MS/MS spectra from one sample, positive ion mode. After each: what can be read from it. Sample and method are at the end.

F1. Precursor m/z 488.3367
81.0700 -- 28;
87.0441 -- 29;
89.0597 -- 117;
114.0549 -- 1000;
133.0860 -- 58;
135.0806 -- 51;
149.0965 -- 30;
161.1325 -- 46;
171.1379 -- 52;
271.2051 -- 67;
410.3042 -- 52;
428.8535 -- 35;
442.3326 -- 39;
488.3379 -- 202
Composition C29H46NO5+; not identified further. Observed at 287 s.

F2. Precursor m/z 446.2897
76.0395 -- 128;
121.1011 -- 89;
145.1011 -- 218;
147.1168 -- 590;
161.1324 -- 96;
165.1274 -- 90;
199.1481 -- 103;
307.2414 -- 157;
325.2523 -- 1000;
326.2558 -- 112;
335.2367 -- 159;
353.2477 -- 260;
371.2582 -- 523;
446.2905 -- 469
Assigned ions: 371.2582 C24H35O3+, 353.2477 C24H33O2+, 335.2367 C24H31O+, 325.2523 C23H33O+, 147.1168 C11H15+, 145.1011 C11H13+. Ion C26H40NO5+, likely [M+H]+ of C26H39NO5; structure open. Class: Steroids and steroid derivatives. Observed at 290 s.

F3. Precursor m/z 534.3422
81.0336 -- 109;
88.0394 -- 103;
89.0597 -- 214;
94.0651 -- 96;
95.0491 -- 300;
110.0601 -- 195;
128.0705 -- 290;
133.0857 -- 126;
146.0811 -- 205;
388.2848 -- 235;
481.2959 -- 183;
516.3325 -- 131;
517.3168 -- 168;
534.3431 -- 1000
Composition C30H48NO7+; not identified further. Observed at 286 s.

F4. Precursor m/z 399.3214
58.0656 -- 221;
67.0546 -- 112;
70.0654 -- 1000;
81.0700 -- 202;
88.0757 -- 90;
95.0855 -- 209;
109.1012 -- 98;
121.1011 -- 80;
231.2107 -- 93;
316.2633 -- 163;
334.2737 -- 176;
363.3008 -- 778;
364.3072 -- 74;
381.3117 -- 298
Fragment formulas: 381.3117 C22H41N2O3+, 363.3008 C22H39N2O2+, 70.0654 C4H8N+, 58.0656 C3H8N+. Ion C22H43N2O4+, likely [M+H]+ of C22H42N2O4; structure open. Observed at 290 s.

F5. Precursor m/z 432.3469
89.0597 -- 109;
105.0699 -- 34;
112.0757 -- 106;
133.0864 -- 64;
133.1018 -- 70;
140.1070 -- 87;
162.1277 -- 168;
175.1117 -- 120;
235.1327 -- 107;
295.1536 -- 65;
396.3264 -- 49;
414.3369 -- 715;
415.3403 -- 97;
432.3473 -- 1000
Fragment formulas: 414.3369 C27H44NO2+, 235.1327 C14H19O3+, 175.1117 C12H15O+, 162.1277 C11H16N+, 140.1070 C8H14NO+, 112.0757 C6H10NO+. Ion C27H46NO3+, likely [M+H]+ of C27H45NO3; structure open. Class: Steroids and steroid derivatives. Observed at 276 s.
Possible structures for C27H45NO3 [M+H]+ (probability): 0.21 CC1CNC2C(C)C3C(CC4C5CCC6CC(O)CCC6(C)C5CCC43C)OC2(O)C1; 0.07 Peimine, CC1CCC2N(C1)CC1C3CC4C(CC(O)C5CC(O)CCC54C)C3CCC1C2(C)O; 0.72 none of these

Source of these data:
Organism: Homo sapiens
Instrument: Q Exactive
Study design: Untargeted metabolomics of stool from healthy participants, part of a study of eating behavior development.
Clinical group: healthy
Method: C18 RP-UHPLC, Q Exactive, positive mode
Extract: ethanol-water (9:1)
Material: stool
Dataset: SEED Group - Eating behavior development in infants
